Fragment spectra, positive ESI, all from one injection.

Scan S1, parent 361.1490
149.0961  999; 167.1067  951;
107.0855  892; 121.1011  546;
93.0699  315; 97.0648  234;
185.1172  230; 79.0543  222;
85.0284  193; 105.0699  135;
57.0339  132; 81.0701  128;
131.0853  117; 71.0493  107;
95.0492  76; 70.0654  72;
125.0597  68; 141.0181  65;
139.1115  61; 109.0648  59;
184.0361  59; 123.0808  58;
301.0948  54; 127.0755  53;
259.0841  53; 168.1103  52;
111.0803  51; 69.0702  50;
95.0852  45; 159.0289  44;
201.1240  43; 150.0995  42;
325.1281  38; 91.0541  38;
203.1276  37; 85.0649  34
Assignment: Best ion formula, uncertain: C16H25O9+. RT = 146 s.
Peaks:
- m/z 185.1172 C10H17O3+
- m/z 167.1067 C10H15O2+
- m/z 159.0289 C6H7O5+
- m/z 149.0961 C10H13O+
- m/z 141.0181 C6H5O4+
- m/z 139.1115 C9H15O+
- m/z 131.0853 C10H11+
- m/z 127.0755 C7H11O2+
- m/z 125.0597 C7H9O2+
- m/z 123.0808 C8H11O+
- m/z 121.1011 C9H13+
- m/z 111.0803 C7H11O+
- m/z 109.0648 C7H9O+
- m/z 107.0855 C8H11+
- m/z 105.0699 C8H9+
- m/z 97.0648 C6H9O+
- m/z 95.0852 C7H11+
- m/z 95.0492 C6H7O+
- m/z 93.0699 C7H9+
- m/z 85.0284 C4H5O2+
- m/z 81.0701 C6H9+
- m/z 79.0543 C6H7+
- m/z 71.0493 C4H7O+
- m/z 69.0702 C5H9+
- m/z 57.0339 C3H5O+

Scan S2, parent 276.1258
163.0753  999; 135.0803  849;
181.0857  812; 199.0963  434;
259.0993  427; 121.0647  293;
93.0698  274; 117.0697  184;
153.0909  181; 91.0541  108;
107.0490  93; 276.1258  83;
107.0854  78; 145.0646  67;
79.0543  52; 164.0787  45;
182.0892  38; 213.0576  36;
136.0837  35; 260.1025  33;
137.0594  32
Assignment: Likely formula C12H18O4S ([M+NH4]+, ion C12H22NO4S+). RT = 147 s.
Peaks:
- m/z 276.1258 C12H22NO4S+ precursor
- m/z 259.0993 C12H19O4S+ (NH3 lost)
- m/z 199.0963 C10H15O4+ (C2H7NS lost)
- m/z 181.0857 C10H13O3+ (C2H9NOS lost)
- m/z 163.0753 C10H11O2+
- m/z 153.0909 C9H13O2+
- m/z 145.0646 C10H9O+
- m/z 135.0803 C9H11O+
- m/z 121.0647 C8H9O+
- m/z 117.0697 C9H9+
- m/z 107.0854 C8H11+
- m/z 107.0490 C7H7O+
- m/z 93.0698 C7H9+
- m/z 91.0541 C7H7+
- m/z 79.0543 C6H7+

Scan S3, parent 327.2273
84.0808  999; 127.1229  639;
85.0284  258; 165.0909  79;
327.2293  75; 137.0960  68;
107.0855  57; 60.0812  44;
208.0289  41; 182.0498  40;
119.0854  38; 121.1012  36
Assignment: Level 4: C17H31N2O4+. RT = 147 s.
Peaks:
- m/z 327.2293 C17H31N2O4+ precursor
- m/z 165.0909 C10H13O2+
- m/z 137.0960 C9H13O+
- m/z 127.1229 C7H15N2+
- m/z 107.0855 C8H11+
- m/z 85.0284 C4H5O2+
- m/z 84.0808 C5H10N+
- m/z 60.0812 C3H10N+

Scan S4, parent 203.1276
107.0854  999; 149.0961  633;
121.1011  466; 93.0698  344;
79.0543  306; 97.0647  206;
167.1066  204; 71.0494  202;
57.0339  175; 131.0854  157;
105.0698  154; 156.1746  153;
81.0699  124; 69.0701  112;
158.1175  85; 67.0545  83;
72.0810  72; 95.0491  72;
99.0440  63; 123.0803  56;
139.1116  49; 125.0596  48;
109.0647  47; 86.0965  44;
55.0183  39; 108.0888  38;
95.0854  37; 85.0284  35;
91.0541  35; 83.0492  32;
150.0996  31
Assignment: Likely formula C10H18O4 ([M+H]+, ion C10H19O4+). RT = 148 s.
Peaks:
- m/z 167.1066 C10H15O2+ (2 H2O lost)
- m/z 149.0961 C10H13O+ (3 H2O lost)
- m/z 139.1116 C9H15O+ (CH2O2 + H2O lost)
- m/z 131.0854 C10H11+ (H8O4 lost)
- m/z 125.0596 C7H9O2+ (C3H10O2 lost)
- m/z 123.0803 C8H11O+ (C2H8O3 lost)
- m/z 121.1011 C9H13+ (CH6O4 lost)
- m/z 109.0647 C7H9O+ (C3H10O3 lost)
- m/z 107.0854 C8H11+ (C2H8O4 lost)
- m/z 105.0698 C8H9+ (C2H10O4 lost)
- m/z 99.0440 C5H7O2+
- m/z 97.0647 C6H9O+
- m/z 95.0491 C6H7O+
- m/z 93.0698 C7H9+
- m/z 81.0699 C6H9+
- m/z 79.0543 C6H7+
- m/z 71.0494 C4H7O+
- m/z 69.0701 C5H9+
- m/z 67.0545 C5H7+
- m/z 57.0339 C3H5O+

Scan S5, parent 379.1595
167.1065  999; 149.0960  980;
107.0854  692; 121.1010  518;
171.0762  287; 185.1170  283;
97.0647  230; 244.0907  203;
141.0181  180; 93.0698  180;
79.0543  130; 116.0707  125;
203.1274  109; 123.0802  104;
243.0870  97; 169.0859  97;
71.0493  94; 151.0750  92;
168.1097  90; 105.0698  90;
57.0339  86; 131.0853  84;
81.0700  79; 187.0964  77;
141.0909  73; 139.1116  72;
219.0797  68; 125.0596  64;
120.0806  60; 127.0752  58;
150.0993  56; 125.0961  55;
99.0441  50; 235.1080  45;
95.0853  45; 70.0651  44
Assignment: Likely formula C16H26O10 ([M+H]+, ion C16H27O10+). RT = 148 s.
Peaks:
- m/z 243.0870 C11H15O6+
- m/z 203.1274 C10H19O4+
- m/z 187.0964 C9H15O4+
- m/z 185.1170 C10H17O3+
- m/z 169.0859 C9H13O3+
- m/z 167.1065 C10H15O2+
- m/z 151.0750 C9H11O2+
- m/z 149.0960 C10H13O+
- m/z 141.0909 C8H13O2+
- m/z 141.0181 C6H5O4+
- m/z 139.1116 C9H15O+
- m/z 131.0853 C10H11+
- m/z 127.0752 C7H11O2+
- m/z 125.0961 C8H13O+
- m/z 125.0596 C7H9O2+
- m/z 123.0802 C8H11O+
- m/z 121.1010 C9H13+
- m/z 107.0854 C8H11+
- m/z 105.0698 C8H9+
- m/z 99.0441 C5H7O2+
- m/z 97.0647 C6H9O+
- m/z 95.0853 C7H11+
- m/z 93.0698 C7H9+
- m/z 81.0700 C6H9+
- m/z 79.0543 C6H7+
- m/z 71.0493 C4H7O+
- m/z 57.0339 C3H5O+

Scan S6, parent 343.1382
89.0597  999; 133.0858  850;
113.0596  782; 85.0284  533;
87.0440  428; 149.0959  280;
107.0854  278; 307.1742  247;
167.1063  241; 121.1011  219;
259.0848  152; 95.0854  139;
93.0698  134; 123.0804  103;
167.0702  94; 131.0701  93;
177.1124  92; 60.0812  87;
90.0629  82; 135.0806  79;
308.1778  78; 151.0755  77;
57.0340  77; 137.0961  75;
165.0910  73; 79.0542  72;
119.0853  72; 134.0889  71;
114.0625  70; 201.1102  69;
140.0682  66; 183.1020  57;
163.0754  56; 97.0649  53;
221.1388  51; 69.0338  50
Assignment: Ion formula C16H23O8+; adduct and structure open. RT = 149 s.
Peaks:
- m/z 183.1020 C10H15O3+
- m/z 177.1124 C8H17O4+
- m/z 167.1063 C10H15O2+
- m/z 167.0702 C9H11O3+
- m/z 165.0910 C10H13O2+
- m/z 163.0754 C10H11O2+
- m/z 151.0755 C9H11O2+
- m/z 149.0959 C10H13O+
- m/z 137.0961 C9H13O+
- m/z 135.0806 C9H11O+
- m/z 133.0858 C6H13O3+
- m/z 131.0701 C6H11O3+
- m/z 123.0804 C8H11O+
- m/z 121.1011 C9H13+
- m/z 119.0853 C9H11+
- m/z 113.0596 C6H9O2+
- m/z 107.0854 C8H11+
- m/z 97.0649 C6H9O+
- m/z 95.0854 C7H11+
- m/z 93.0698 C7H9+
- m/z 89.0597 C4H9O2+
- m/z 87.0440 C4H7O2+
- m/z 85.0284 C4H5O2+
- m/z 79.0542 C6H7+
- m/z 69.0338 C4H5O+
- m/z 57.0340 C3H5O+

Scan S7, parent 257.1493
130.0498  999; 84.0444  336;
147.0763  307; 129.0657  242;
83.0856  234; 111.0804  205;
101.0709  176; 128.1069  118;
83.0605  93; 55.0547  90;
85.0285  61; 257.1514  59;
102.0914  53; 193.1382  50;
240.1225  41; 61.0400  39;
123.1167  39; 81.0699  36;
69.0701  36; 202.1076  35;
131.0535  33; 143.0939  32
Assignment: Likely formula C12H20N2O4 ([M+H]+, ion C12H21N2O4+). Class: Carboxylic acids and derivatives. RT = 149 s.
Peaks:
- m/z 257.1514 C12H21N2O4+ precursor
- m/z 240.1225 C12H18NO4+ (NH3 lost)
- m/z 147.0763 C5H11N2O3+
- m/z 130.0498 C5H8NO3+
- m/z 129.0657 C5H9N2O2+
- m/z 128.1069 C7H14NO+
- m/z 111.0804 C7H11O+
- m/z 102.0914 C5H12NO+
- m/z 101.0709 C4H9N2O+
- m/z 85.0285 C4H5O2+
- m/z 84.0444 C4H6NO+
- m/z 83.0856 C6H11+
- m/z 83.0605 C4H7N2+
- m/z 55.0547 C4H7+
Candidates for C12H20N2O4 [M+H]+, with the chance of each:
- N(2)-[(2E)-3-methylhex-2-enoyl]-glutamine, CCCC(C)=CC(=O)NC(CCC(N)=O)C(=O)O: 0.17
- 5-amino-2-(hept-2-enoylamino)-5-oxopentanoic acid, CCCCC=CC(=O)NC(CCC(N)=O)C(=O)O (in silico): 0.06
- none of these: 0.77

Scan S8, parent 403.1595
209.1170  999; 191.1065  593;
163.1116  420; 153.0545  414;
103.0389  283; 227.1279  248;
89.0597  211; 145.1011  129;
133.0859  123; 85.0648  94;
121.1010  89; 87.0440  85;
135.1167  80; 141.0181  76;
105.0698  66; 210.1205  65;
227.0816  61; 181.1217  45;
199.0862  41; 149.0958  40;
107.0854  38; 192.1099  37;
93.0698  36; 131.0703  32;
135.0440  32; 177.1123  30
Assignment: Ion formula C18H27O10+; adduct and structure open. RT = 149 s.
Peaks:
- m/z 227.1279 C12H19O4+
- m/z 209.1170 C12H17O3+
- m/z 191.1065 C12H15O2+
- m/z 181.1217 C11H17O2+
- m/z 163.1116 C11H15O+
- m/z 153.0545 C8H9O3+
- m/z 145.1011 C11H13+
- m/z 141.0181 C6H5O4+
- m/z 135.1167 C10H15+
- m/z 133.0859 C6H13O3+
- m/z 121.1010 C9H13+
- m/z 105.0698 C8H9+
- m/z 103.0389 C4H7O3+
- m/z 89.0597 C4H9O2+
- m/z 87.0440 C4H7O2+
- m/z 85.0648 C5H9O+

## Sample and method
Sample origin: Homo sapiens
Instrument: Q Exactive
Method: C18 RP-UHPLC, positive mode, Q Exactive
Material: urine
Project: IIN - Seed Urine Data
Keywords: Urine, Diabetes, Human
